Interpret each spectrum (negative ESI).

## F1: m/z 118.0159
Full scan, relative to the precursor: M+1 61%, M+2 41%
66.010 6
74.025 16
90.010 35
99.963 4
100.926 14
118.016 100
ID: Unassigned. RT = 2.4 min CE 40.

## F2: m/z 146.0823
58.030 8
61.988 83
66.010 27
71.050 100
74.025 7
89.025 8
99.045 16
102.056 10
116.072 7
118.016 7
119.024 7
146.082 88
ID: Composition C6H12NO3-; not identified further. RT = 2.8 min CE 40.
Assigned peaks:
  m/z 58.030 C2H4NO- loss of C4H8O2
  m/z 71.050 C4H7O- loss of C2H5NO2
  m/z 74.025 C2H4NO2- loss of C4H8O
  m/z 89.025 C3H5O3- loss of C3H7N
  m/z 99.045 C5H7O2- loss of CH5NO
  m/z 102.056 C4H8NO2- loss of C2H4O
  m/z 116.072 C5H10NO2- loss of CH2O
  m/z 146.082 C6H12NO3- (precursor)

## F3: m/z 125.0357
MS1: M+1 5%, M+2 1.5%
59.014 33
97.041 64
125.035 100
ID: C5H5N2O2-; most likely C5H6N2O2 as [M-H]-. No structure assigned. RT = 2.6 min CE 30.
Assigned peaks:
  m/z 59.014 C2H3O2- loss of C3H2N2
  m/z 97.041 C4H5N2O- loss of CO
  m/z 125.035 C5H5N2O2- (precursor)

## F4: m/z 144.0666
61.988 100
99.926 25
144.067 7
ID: Composition C6H10NO3-; not identified further. RT = 2.1 min CE 40.

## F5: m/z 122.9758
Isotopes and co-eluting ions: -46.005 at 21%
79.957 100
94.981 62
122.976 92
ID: Composition C2H3O4S-; not identified further. RT = 2.6 min CE 40.
Assigned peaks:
  m/z 94.981 CH3O3S- loss of CO
  m/z 122.976 C2H3O4S- (precursor)

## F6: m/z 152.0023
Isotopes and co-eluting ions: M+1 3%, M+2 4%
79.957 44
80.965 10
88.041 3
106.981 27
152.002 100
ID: C3H6NO4S-; most likely C3H7NO4S as [M-H]-. No structure assigned. Likely class: Organic sulfonic acids and derivatives. RT = 2.7 min CE 40.
Candidates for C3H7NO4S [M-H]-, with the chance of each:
  2-formamidoethanesulfonic acid, O=CNCCS(=O)(=O)O (in silico), p=0.19
  none of these, p=0.81
Assigned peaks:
  m/z 80.965 HO3S- loss of C3H5NO
  m/z 88.041 C3H6NO2- loss of O2S
  m/z 106.981 C2H3O3S- loss of CH3NO
  m/z 152.002 C3H6NO4S- (precursor)

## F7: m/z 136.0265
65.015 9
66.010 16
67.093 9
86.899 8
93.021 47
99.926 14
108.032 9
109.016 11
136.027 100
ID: C4H2N5O-; most likely C4H3N5O as [M-H]-. No structure assigned. RT = 2.5 min CE 40.
Candidates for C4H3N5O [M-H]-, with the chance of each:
  5,7-dihydroimidazo[4,5-e][1,2,4]triazin-6-one, O=c1[nH]c2ncnnc2[nH]1, p=0.05
  4,7a-dihydrotriazolo[4,5-d]pyrimidin-5-one, O=C1N=CC2N=NN=C2N1, p=0.04
  6H-[1,2,4]triazolo[1,5-a][1,3,5]triazin-7-one, O=c1[nH]cnc2ncnn12, p=0.04
  none of these, p=0.87
Assigned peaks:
  m/z 65.015 C3HN2- loss of CHN3O
  m/z 136.027 C4H2N5O- (precursor)

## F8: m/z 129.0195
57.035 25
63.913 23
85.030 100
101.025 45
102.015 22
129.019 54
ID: Composition C5H5O4-; not identified further. RT = 2.3 min CE 50.
Assigned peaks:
  m/z 57.035 C3H5O- loss of C2O3
  m/z 85.030 C4H5O2- loss of CO2
  m/z 101.025 C4H5O3- loss of CO
  m/z 129.019 C5H5O4- (precursor)

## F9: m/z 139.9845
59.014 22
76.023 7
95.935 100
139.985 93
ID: C2H6NO2S2-; most likely C2H7NO2S2 as [M-H]-. No structure assigned. RT = 3.1 min CE 40.
Candidates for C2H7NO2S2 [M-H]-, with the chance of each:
  [hydroxysulfonothioyl(methyl)amino]methane, CN(C)S(=O)(O)=S, p=0.51
  Thiotaurine, NCCS(=O)(O)=S, p=0.12
  (hydroxysulfonothioylamino)ethane, CCNS(=O)(O)=S, p=0.04
  none of these, p=0.33
Assigned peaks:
  m/z 59.014 C2H3O2- loss of H3NS2
  m/z 76.023 C2H6NS- loss of O2S
  m/z 139.985 C2H6NO2S2- (precursor)

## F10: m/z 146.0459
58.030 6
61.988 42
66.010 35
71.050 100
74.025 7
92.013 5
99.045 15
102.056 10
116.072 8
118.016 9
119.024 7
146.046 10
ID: Composition C5H8NO4-; not identified further. RT = 2.9 min CE 50.
Assigned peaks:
  m/z 58.030 C2H4NO- loss of C3H4O3
  m/z 71.050 C4H7O- loss of CHNO3
  m/z 74.025 C2H4NO2- loss of C3H4O2
  m/z 102.056 C4H8NO2- loss of CO2
  m/z 146.046 C5H8NO4- (precursor)

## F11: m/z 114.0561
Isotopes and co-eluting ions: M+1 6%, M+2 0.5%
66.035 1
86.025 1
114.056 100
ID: Composition C5H8NO2-; not identified further. Likely class: Carboxylic acids and derivatives. RT = 3.4 min CE 40.
Assigned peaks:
  m/z 66.035 C4H4N- loss of CH4O2
  m/z 86.025 C3H4NO2- loss of C2H4
  m/z 114.056 C5H8NO2- (precursor)

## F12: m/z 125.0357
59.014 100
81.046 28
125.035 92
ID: C5H5N2O2-; most likely C5H6N2O2 as [M-H]-. No structure assigned. RT = 3.2 min CE 30.
Assigned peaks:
  m/z 59.014 C2H3O2- loss of C3H2N2
  m/z 81.046 C4H5N2- loss of CO2
  m/z 125.035 C5H5N2O2- (precursor)

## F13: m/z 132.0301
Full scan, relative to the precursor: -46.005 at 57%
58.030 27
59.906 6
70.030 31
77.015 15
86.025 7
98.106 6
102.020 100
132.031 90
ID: Composition C4H6NO4-; not identified further. RT = 3.4 min CE 20.
Assigned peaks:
  m/z 58.030 C2H4NO- loss of C2H2O3
  m/z 70.030 C3H4NO- loss of CH2O3
  m/z 86.025 C3H4NO2- loss of CH2O2
  m/z 102.020 C3H4NO3- loss of CH2O
  m/z 132.031 C4H6NO4- (precursor)

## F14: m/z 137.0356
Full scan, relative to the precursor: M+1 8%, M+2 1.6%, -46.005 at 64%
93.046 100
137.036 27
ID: Composition C6H5N2O2-; not identified further. RT = 2.1 min CE 40.
Assigned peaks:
  m/z 93.046 C5H5N2- loss of CO2
  m/z 137.036 C6H5N2O2- (precursor)

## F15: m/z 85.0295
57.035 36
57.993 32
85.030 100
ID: C4H5O2-; most likely C4H6O2 as [M-H]-. No structure assigned. RT = 3.6 min CE 10.
Candidates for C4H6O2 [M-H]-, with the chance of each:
  Methacrylic acid, C=C(C)C(=O)O, p=0.36
  Crotonic acid, CC=CC(=O)O, p=0.15
  Cyclopropane carboxylic acid, O=C(O)C1CC1, p=0.10
  CC(=O)C(C)=O, p=0.03
  none of these, p=0.36
Assigned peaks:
  m/z 57.035 C3H5O- loss of CO
  m/z 85.030 C4H5O2- (precursor)

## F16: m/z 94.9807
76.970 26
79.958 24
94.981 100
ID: CH3O3S-; most likely CH4O3S as [M-H]-. No structure assigned. RT = 2.5 min CE 40.
Candidates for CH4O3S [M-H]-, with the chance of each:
  Methanesulfonic acid, CS(=O)(=O)O, p=0.46
  O=[SH](O)=CO, p=0.03
  none of these, p=0.51
Assigned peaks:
  m/z 76.970 CHO2S- loss of H2O
  m/z 94.981 CH3O3S- (precursor)

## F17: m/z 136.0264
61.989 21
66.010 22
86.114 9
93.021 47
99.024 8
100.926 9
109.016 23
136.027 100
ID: Composition C4H2N5O-; not identified further. RT = 3.1 min CE 40.

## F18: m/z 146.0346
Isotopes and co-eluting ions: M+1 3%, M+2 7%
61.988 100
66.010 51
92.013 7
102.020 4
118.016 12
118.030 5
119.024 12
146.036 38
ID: No confident match or formula. RT = 3.4 min CE 40.

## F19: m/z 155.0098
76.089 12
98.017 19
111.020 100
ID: C5H3N2O4-; most likely C5H4N2O4 as [M-H]-. No structure assigned. RT = 2.5 min CE 30.
Candidates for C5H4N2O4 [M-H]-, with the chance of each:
  Orotic acid, O=C(O)c1cc(O)nc(O)n1, p=0.37
  2,4-dihydroxypyrimidine-5-carboxylic acid, O=C(O)c1c[nH]c(=O)[nH]c1=O, p=0.05
  1H-pyrazole-3,5-dicarboxylic acid, O=C(O)c1cc(C(=O)O)[nH]n1, p=0.03
  none of these, p=0.55
Assigned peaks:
  m/z 111.020 C4H3N2O2- loss of CO2

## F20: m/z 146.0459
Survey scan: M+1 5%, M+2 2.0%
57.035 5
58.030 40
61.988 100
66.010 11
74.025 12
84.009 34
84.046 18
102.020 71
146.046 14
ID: Composition C5H8NO4-; not identified further. RT = 3.3 min CE 50.
Assigned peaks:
  m/z 57.035 C3H5O- loss of C2H3NO3
  m/z 58.030 C2H4NO- loss of C3H4O3
  m/z 74.025 C2H4NO2- loss of C3H4O2
  m/z 84.009 C3H2NO2- loss of C2H6O2
  m/z 84.046 C4H6NO- loss of CH2O3
  m/z 102.020 C3H4NO3- loss of C2H4O
  m/z 146.046 C5H8NO4- (precursor)

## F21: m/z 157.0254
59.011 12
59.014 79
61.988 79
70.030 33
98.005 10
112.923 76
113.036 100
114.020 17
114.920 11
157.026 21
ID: Composition C5H5N2O4-; not identified further. RT = 3.4 min CE 30.
Assigned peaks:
  m/z 59.014 C2H3O2- loss of C3H2N2O2
  m/z 70.030 C3H4NO- loss of C2HNO3
  m/z 113.036 C4H5N2O2- loss of CO2
  m/z 114.020 C4H4NO3- loss of HNCO
  m/z 157.026 C5H5N2O4- (precursor)

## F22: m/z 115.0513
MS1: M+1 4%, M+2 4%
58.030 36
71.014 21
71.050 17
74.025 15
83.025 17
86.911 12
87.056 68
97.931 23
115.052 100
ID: C4H7N2O2-; most likely C4H8N2O2 as [M-H]-. No structure assigned. RT = 2.6 min CE 40.
Assigned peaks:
  m/z 58.030 C2H4NO- loss of C2H3NO
  m/z 71.014 C3H3O2- loss of CH4N2
  m/z 74.025 C2H4NO2- loss of C2H3N
  m/z 83.025 C3H3N2O- loss of CH4O
  m/z 87.056 C3H7N2O- loss of CO
  m/z 115.052 C4H7N2O2- (precursor)

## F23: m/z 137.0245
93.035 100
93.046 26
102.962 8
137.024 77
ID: Composition C7H5O3-; not identified further. RT = 2.7 min CE 20.
Assigned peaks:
  m/z 93.035 C6H5O- loss of CO2
  m/z 137.024 C7H5O3- (precursor)

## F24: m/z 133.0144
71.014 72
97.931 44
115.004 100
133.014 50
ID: Composition C4H5O5-; not identified further. RT = 3.5 min CE 40.
Assigned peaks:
  m/z 71.014 C3H3O2- loss of CH2O3
  m/z 115.004 C4H3O4- loss of H2O
  m/z 133.014 C4H5O5- (precursor)

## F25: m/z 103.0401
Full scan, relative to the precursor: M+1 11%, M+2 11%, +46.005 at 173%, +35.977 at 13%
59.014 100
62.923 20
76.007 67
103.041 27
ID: Composition C4H7O3-; not identified further. RT = 2.8 min CE 40.
Assigned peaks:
  m/z 59.014 C2H3O2- loss of C2H4O
  m/z 103.041 C4H7O3- (precursor)

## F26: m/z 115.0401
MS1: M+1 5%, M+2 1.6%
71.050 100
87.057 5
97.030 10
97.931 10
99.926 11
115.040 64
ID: C5H7O3-; most likely C5H8O3 as [M-H]-. No structure assigned. RT = 2.2 min CE 40.
Candidates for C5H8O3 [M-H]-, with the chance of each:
  Levulinic acid, CC(=O)CCC(=O)O, p=0.37
  5-oxopentanoate, O=CCCCC(=O)O, p=0.11
  none of these, p=0.52
Assigned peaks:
  m/z 71.050 C4H7O- loss of CO2
  m/z 97.030 C5H5O2- loss of H2O
  m/z 115.040 C5H7O3- (precursor)

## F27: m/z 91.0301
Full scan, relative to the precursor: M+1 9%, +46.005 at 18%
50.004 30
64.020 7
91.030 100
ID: C5H3N2-; most likely C5H4N2 as [M-H]-. No structure assigned. RT = 2.7 min CE 40.
Candidates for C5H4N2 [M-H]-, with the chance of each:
  Pyrrole-2-carbonitrile, N#Cc1ccc[nH]1, p=0.21
  1H-pyrrole-3-carbonitrile, N#Cc1cc[nH]c1, p=0.07
  pent-2-enedinitrile, N#CC=CCC#N, p=0.03
  none of these, p=0.69
Assigned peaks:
  m/z 50.004 C3N- loss of C2H3N
  m/z 64.020 C4H2N- loss of HCN
  m/z 91.030 C5H3N2- (precursor)

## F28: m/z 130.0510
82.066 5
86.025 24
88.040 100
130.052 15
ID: Composition C5H8NO3-; not identified further. RT = 2.8 min CE 40.
Assigned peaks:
  m/z 86.025 C3H4NO2- loss of C2H4O
  m/z 88.040 C3H6NO2- loss of C2H2O
  m/z 130.052 C5H8NO3- (precursor)

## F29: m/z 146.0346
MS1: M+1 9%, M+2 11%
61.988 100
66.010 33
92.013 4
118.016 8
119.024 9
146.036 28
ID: Unassigned. RT = 2.1 min CE 40.

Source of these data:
Mass spectrometer: Thermo Orbitrap Exploris 120
This injection: run type: pooled QC; material: Tumor cells; chromatography: HILIC; Atlantis Premier BEH Z-HILIC Column (2.1 × 100 mm, 1.7 μm)
Dataset: Metabolic Flux Analysis of Glycolysis and the Pentose Phosphate Pathway Using U-¹³C-Glucose Stable Isotope Tracing in Wild-type and sgTIGAR HT-29 Cl.16E Cells
